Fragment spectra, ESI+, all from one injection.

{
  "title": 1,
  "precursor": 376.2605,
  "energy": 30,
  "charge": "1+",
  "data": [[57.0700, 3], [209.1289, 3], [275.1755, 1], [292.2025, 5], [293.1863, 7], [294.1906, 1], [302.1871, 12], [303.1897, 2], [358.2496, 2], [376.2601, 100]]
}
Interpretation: The ion is C21H34N3O3+. Class: Benzene and substituted derivatives. (p = 0.93). Eluted at 5.8 min.
Assigned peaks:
57.0700 C4H9+
209.1289 C11H17N2O2+
275.1755 C16H23N2O2+
292.2025 C16H26N3O2+
293.1863 C16H25N2O3+
302.1871 C17H24N3O2+
358.2496 C21H32N3O2+
376.2601 precursor

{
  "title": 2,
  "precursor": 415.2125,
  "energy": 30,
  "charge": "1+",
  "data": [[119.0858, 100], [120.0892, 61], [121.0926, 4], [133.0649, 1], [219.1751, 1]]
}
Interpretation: The ion is C24H31O6+. (p = 0.94). Eluted at 5.9 min.
Assigned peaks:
119.0858 C9H11+
Candidates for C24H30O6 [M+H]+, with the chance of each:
Austinoneol, C=C1C2(C)CC3=C(C)C4(C=CC(=O)OC4(C)C)CCC3(C)C1(C(=O)OC)C(=O)C2O (0.10)
not listed (0.90)

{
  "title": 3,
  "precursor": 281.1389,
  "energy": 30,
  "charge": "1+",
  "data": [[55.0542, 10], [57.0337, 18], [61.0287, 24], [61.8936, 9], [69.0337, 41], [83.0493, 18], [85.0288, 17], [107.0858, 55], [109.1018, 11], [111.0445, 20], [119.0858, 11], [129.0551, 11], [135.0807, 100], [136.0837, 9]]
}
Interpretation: The ion is C15H21O5+. (p = 1.00). Eluted at 5.9 min.
Assigned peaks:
55.0542 C4H7+
57.0337 C3H5O+
61.0287 C2H5O2+
69.0337 C4H5O+
83.0493 C5H7O+
85.0288 C4H5O2+
107.0858 C8H11+
109.1018 C8H13+
111.0445 C6H7O2+
119.0858 C9H11+
129.0551 C6H9O3+
135.0807 C9H11O+
Candidates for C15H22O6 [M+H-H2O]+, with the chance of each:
Cc1ccc(C2OC(CO)C(O)C(C(O)CO)O2)cc1C (0.27)
Cc1ccc(C2OCC(O)C(C(O)C(O)CO)O2)cc1C (0.09)
Cc1ccc(C2OCC(O)C(C(O)C(O)CO)O2)c(C)c1 (0.07)
not listed (0.57)

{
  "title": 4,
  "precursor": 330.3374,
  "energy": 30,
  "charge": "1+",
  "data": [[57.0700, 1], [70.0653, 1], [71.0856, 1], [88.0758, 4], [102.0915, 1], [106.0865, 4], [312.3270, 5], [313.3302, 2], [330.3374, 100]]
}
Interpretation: The ion is C20H44NO2+. May be an in-source fragment. (p = 1.00). Eluted at 5.9 min.
Assigned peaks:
57.0700 C4H9+
71.0856 C5H11+
312.3270 C20H42NO+
330.3374 precursor

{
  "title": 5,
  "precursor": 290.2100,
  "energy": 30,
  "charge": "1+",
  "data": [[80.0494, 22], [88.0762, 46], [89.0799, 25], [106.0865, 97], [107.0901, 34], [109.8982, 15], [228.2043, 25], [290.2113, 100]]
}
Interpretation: The ion is C16H29NNaO2+. This ion alone may not settle the call. (p = 0.96). Eluted at 5.9 min.
Assigned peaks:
80.0494 C5H6N+
88.0762 C4H10NO+
106.0865 C4H12NO2+
290.2113 precursor

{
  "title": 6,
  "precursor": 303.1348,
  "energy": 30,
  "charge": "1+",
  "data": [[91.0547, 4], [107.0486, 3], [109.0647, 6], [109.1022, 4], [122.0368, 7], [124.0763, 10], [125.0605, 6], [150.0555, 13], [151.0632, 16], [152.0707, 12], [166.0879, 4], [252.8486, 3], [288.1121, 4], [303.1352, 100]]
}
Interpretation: The ion is C16H19N2O4+. (p = 0.99). Eluted at 6.0 min.
Assigned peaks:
91.0547 C7H7+
107.0486 C7H7O+
109.0647 C7H9O+
109.1022 C8H13+
122.0368 C7H6O2+•
124.0763 C7H10NO+
125.0605 C7H9O2+
150.0555 C8H8NO2+
151.0632 C8H9NO2+•
152.0707 C8H10NO2+
288.1121 C15H16N2O4+•
303.1352 precursor

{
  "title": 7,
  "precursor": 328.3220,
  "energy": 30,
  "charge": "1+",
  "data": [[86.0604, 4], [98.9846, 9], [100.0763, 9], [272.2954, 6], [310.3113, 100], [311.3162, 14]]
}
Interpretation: C20H42NO2+; most likely C20H41NO2 as [M+H]+. No structure assigned. (p = 0.87). Eluted at 6.0 min.
Assigned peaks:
86.0604 C4H8NO+
100.0763 C5H10NO+
272.2954 C17H38NO+
310.3113 C20H40NO+

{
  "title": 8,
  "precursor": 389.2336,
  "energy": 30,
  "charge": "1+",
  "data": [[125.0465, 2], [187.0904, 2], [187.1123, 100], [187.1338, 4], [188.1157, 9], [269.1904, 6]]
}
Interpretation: C23H33O5+; most likely C23H32O5 as [M+H]+. No structure assigned. (p = 0.98). Eluted at 6.0 min.
Assigned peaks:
187.1123 C13H15O+
269.1904 C19H25O+
Candidates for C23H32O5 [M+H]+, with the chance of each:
CC(C)c1ccc2c(c1)C(=O)CC1C(C)(C(=O)OCC(O)CO)CCCC21C (in silico) (0.06)
CC(C)c1ccc2c(c1)C(=O)CC1C(C)(C(=O)OC(CO)CO)CCCC21C (in silico) (0.04)
not listed (0.90)

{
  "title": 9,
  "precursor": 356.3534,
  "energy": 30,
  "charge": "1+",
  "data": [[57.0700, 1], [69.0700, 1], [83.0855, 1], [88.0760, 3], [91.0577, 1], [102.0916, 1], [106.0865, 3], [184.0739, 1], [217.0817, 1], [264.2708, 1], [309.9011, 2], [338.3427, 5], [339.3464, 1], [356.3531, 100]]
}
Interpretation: The ion is C22H46NO2+. (p = 0.94). Eluted at 6.0 min.
Assigned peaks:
57.0700 C4H9+
69.0700 C5H9+
83.0855 C6H11+
88.0760 C4H10NO+
102.0916 C5H12NO+
106.0865 C4H12NO2+
338.3427 C22H44NO+
356.3531 precursor
Candidates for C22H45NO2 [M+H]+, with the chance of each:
n-oleyldiethanolamine, CCCCCCCCC=CCCCCCCCCN(CCO)CCO (0.17)
2-[2-hydroxyethyl-[(E)-octadec-13-enyl]amino]ethanol, CCCCC=CCCCCCCCCCCCCN(CCO)CCO (0.03)
not listed (0.80)

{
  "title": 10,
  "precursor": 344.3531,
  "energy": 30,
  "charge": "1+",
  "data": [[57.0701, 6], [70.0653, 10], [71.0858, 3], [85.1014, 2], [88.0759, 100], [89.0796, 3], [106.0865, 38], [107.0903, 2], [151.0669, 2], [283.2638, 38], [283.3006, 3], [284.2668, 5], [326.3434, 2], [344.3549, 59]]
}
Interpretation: The ion is C21H46NO2+. (p = 1.00). Eluted at 6.0 min.
Assigned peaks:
57.0701 C4H9+
344.3549 precursor

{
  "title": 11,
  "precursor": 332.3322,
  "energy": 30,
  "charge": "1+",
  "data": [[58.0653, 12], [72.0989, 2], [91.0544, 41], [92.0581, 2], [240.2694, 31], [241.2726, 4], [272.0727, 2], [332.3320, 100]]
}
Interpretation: The ion is C23H42N+. Class: Benzene and substituted derivatives. (p = 1.00). Eluted at 6.1 min.
Assigned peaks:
58.0653 C3H8N+
91.0544 C7H7+
240.2694 C16H34N+
332.3320 precursor

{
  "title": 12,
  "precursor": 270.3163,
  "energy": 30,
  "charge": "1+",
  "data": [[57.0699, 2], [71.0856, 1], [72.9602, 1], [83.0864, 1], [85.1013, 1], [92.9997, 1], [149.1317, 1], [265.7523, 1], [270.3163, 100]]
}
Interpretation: The ion is C18H40N+. (p = 1.00). Eluted at 6.1 min.
Assigned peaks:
57.0699 C4H9+
71.0856 C5H11+
83.0864 C6H11+
85.1013 C6H13+
270.3163 precursor

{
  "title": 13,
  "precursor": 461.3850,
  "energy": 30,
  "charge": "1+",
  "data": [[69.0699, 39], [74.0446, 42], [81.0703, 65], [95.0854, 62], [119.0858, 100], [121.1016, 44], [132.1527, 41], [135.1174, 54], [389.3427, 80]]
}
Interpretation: Best ion formula, uncertain: C26H53O6+. (p = 0.68). Eluted at 6.1 min.
Assigned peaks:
69.0699 C5H9+
81.0703 C6H9+
95.0854 C7H11+
119.0858 C9H11+
121.1016 C9H13+
135.1174 C10H15+
389.3427 C26H45O2+

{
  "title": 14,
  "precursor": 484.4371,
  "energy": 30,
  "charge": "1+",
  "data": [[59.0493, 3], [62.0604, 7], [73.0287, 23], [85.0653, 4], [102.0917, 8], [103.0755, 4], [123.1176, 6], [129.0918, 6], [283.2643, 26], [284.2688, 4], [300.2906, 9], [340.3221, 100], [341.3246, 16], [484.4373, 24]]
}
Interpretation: Best ion formula, uncertain: C29H58NO4+. (p = 0.88). Eluted at 6.2 min.
Assigned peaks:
62.0604 C2H8NO+
73.0287 C3H5O2+
102.0917 C5H12NO+
123.1176 C9H15+
129.0918 C7H13O2+
283.2643 C18H35O2+
300.2906 C18H38NO2+
340.3221 C21H42NO2+
484.4373 precursor

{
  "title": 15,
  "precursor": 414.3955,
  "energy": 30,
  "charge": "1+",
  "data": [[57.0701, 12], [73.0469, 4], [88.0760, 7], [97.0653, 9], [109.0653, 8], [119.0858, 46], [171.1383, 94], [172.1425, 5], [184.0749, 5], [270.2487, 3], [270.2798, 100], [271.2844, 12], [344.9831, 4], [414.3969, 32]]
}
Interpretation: Best ion formula, uncertain: C25H52NO3+. (p = 0.78). Eluted at 6.2 min.
Assigned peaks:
57.0701 C4H9+
88.0760 C4H10NO+
97.0653 C6H9O+
109.0653 C7H9O+
119.0858 C9H11+
171.1383 C10H19O2+
270.2798 C17H36NO+
414.3969 precursor

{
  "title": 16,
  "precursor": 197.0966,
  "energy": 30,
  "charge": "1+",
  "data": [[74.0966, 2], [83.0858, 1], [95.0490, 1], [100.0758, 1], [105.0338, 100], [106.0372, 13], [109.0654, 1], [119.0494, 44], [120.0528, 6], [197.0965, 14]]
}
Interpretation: The ion is C14H13O+. (p = 1.00). Eluted at 6.3 min.
Assigned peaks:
105.0338 C7H5O+
119.0494 C8H7O+
197.0965 precursor

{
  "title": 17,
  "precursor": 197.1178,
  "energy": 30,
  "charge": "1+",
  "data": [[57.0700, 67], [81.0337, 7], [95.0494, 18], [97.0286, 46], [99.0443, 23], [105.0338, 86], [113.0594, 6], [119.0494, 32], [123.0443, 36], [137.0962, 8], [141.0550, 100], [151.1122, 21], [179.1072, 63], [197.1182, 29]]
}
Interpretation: The ion is C11H17O3+. (p = 1.00). Eluted at 6.3 min.
Assigned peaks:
57.0700 C4H9+
81.0337 C5H5O+
95.0494 C6H7O+
97.0286 C5H5O2+
99.0443 C5H7O2+
105.0338 C7H5O+
113.0594 C6H9O2+
119.0494 C8H7O+
123.0443 C7H7O2+
137.0962 C9H13O+
141.0550 C7H9O3+
151.1122 C10H15O+
179.1072 C11H15O2+
197.1182 precursor

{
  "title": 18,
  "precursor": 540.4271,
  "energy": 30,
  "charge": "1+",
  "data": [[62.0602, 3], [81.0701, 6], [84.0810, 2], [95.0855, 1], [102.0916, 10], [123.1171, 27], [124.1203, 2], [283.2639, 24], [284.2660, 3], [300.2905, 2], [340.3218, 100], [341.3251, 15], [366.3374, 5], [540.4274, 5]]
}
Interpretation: The ion is C31H58NO6+. (p = 0.96). Eluted at 6.3 min.
Assigned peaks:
81.0701 C6H9+
102.0916 C5H12NO+
123.1171 C9H15+
283.2639 C18H35O2+
340.3218 C21H42NO2+
366.3374 C23H44NO2+
540.4274 precursor

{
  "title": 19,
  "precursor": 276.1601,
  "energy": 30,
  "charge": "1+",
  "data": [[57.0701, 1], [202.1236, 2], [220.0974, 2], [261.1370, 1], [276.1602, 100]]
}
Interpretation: The ion is C16H22NO3+. (p = 0.99). Eluted at 6.3 min.
Assigned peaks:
57.0701 C4H9+
202.1236 C13H16NO+
220.0974 C12H14NO3+
261.1370 C15H19NO3+•
276.1602 precursor

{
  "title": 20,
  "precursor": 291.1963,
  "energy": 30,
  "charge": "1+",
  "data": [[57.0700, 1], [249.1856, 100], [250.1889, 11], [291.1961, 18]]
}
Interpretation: The ion is C18H27O3+. (p = 0.98). Eluted at 6.3 min.
Assigned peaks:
249.1856 C16H25O2+
291.1961 precursor

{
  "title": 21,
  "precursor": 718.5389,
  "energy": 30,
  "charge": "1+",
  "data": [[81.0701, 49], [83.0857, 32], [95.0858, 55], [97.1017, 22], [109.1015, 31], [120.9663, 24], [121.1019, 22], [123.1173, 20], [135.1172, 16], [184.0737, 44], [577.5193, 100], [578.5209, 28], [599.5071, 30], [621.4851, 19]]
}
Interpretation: The ion is C39H77NO8P+. (p = 1.00). Eluted at 6.4 min.
Assigned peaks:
81.0701 C6H9+
83.0857 C6H11+
95.0858 C7H11+
97.1017 C7H13+
109.1015 C8H13+
121.1019 C9H13+
123.1173 C9H15+
135.1172 C10H15+
184.0737 C5H15NO4P+
577.5193 C37H69O4+

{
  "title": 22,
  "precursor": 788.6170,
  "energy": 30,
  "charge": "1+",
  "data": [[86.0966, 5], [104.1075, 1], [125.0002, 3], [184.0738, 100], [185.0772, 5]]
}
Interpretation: Lipid: PC 36:1 (C44H86NO8P, [M+H]+). Eluted at 6.4 min.
Assigned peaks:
86.0966 C5H12N+
184.0738 C5H15NO4P+

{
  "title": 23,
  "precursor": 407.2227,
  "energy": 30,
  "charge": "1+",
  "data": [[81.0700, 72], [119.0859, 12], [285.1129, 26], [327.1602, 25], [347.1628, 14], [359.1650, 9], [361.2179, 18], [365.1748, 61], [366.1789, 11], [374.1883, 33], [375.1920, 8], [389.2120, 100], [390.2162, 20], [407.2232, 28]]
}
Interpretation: Best ion formula, uncertain: C26H31O4+. (p = 0.55). Eluted at 6.5 min.
Assigned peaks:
81.0700 C6H9+
119.0859 C9H11+
285.1129 C17H17O4+
327.1602 C20H23O4+
359.1650 C24H23O3+
361.2179 C25H29O2+
365.1748 C23H25O4+
374.1883 C25H26O3+•
389.2120 C26H29O3+
407.2232 precursor

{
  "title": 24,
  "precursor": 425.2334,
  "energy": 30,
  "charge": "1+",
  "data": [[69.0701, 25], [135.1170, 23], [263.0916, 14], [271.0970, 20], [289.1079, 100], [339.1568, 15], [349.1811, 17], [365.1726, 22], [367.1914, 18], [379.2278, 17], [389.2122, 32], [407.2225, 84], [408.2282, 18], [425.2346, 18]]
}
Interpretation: The ion is C26H33O5+. (p = 0.94). Eluted at 6.5 min.
Assigned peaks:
69.0701 C5H9+
135.1170 C10H15+
263.0916 C14H15O5+
271.0970 C16H15O4+
289.1079 C16H17O5+
349.1811 C23H25O3+
367.1914 C23H27O4+
379.2278 C25H31O3+
389.2122 C26H29O3+
407.2225 C26H31O4+
425.2346 precursor

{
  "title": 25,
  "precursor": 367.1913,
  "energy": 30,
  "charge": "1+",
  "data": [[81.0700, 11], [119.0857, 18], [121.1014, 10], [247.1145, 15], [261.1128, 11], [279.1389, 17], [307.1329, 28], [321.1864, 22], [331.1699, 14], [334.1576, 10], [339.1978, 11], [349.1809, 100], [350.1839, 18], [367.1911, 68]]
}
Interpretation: The ion is C23H27O4+. (p = 0.96) May be an in-source fragment of scan 24. Eluted at 6.5 min.
Assigned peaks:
81.0700 C6H9+
119.0857 C9H11+
121.1014 C9H13+
261.1128 C15H17O4+
279.1389 C19H19O2+
307.1329 C20H19O3+
321.1864 C22H25O2+
331.1699 C23H23O2+
334.1576 C22H22O3+•
349.1809 C23H25O3+
367.1911 precursor

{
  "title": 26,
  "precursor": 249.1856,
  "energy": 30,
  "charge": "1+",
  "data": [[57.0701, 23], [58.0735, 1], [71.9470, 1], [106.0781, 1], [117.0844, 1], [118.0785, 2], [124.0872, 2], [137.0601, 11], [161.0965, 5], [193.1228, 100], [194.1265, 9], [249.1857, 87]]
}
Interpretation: The ion is C16H25O2+. (p = 1.00). Eluted at 6.5 min.
Assigned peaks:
57.0701 C4H9+
137.0601 C8H9O2+
161.0965 C11H13O+
193.1228 C12H17O2+
249.1857 precursor

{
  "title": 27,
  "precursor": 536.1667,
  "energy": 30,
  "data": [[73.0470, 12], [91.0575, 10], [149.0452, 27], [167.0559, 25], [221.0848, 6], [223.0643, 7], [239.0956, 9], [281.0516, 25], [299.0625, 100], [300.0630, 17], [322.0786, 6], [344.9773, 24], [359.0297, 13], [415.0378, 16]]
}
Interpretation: Unassigned. Eluted at 6.5 min.

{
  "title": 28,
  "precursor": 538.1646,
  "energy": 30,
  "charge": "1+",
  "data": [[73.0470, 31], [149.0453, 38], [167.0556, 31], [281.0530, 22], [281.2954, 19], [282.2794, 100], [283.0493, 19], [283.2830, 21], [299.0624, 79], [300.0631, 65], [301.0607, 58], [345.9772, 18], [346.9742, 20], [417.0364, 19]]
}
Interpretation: Not annotated. Eluted at 6.6 min.

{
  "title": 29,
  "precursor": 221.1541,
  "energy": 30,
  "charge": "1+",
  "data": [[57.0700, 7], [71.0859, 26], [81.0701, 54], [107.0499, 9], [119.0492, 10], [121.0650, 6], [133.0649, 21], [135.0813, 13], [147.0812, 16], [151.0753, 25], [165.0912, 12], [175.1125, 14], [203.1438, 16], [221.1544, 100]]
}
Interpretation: The ion is C14H21O2+. (p = 1.00). Eluted at 6.6 min.
Assigned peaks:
57.0700 C4H9+
71.0859 C5H11+
81.0701 C6H9+
107.0499 C7H7O+
119.0492 C8H7O+
121.0650 C8H9O+
133.0649 C9H9O+
135.0813 C9H11O+
147.0812 C10H11O+
151.0753 C9H11O2+
165.0912 C10H13O2+
175.1125 C12H15O+
203.1438 C14H19O+
221.1544 precursor

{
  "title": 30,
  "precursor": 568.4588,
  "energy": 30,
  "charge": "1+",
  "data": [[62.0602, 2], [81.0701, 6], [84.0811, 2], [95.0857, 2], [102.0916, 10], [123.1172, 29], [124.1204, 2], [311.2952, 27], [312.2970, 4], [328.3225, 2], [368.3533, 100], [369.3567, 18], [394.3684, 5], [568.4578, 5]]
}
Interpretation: The ion is C33H62NO6+. Class: Fatty Acyls. (p = 0.99). Eluted at 6.7 min.
Assigned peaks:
81.0701 C6H9+
102.0916 C5H12NO+
123.1172 C9H15+
311.2952 C20H39O2+
368.3533 C23H46NO2+
394.3684 C25H48NO2+
568.4578 precursor

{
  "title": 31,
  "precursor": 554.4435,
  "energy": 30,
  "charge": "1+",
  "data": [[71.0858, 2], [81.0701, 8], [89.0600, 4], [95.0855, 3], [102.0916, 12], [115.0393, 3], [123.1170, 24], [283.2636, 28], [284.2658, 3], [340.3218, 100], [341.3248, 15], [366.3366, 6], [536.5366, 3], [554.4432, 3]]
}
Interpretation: The ion is C32H60NO6+. (p = 0.96). Eluted at 6.7 min.
Assigned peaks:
81.0701 C6H9+
102.0916 C5H12NO+
123.1170 C9H15+
283.2636 C18H35O2+
340.3218 C21H42NO2+
366.3366 C23H44NO2+
554.4432 precursor

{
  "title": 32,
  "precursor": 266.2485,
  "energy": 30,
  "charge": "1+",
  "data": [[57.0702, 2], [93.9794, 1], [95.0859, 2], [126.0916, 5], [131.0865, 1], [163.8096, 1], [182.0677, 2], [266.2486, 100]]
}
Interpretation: The ion is C17H32NO+. (p = 0.99). Eluted at 6.7 min.
Assigned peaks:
57.0702 C4H9+
95.0859 C7H11+
126.0916 C7H12NO+
131.0865 C10H11+
266.2486 precursor

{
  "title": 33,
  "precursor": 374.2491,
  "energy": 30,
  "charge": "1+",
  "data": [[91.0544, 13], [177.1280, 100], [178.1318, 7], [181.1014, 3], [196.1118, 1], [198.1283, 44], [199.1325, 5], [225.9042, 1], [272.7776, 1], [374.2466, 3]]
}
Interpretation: Best ion formula, uncertain: C26H32NO+. (p = 0.50). Eluted at 6.7 min.
Assigned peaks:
91.0544 C7H7+
177.1280 C12H17O+
198.1283 C14H16N+
374.2466 precursor

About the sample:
MS platform: Thermo Orbitrap Exploris 120
Group: thermophile
Strain: isolate GR1
Material: sterilized milk culture
Treatment: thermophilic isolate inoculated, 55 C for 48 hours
Method: positive ion mode
Sample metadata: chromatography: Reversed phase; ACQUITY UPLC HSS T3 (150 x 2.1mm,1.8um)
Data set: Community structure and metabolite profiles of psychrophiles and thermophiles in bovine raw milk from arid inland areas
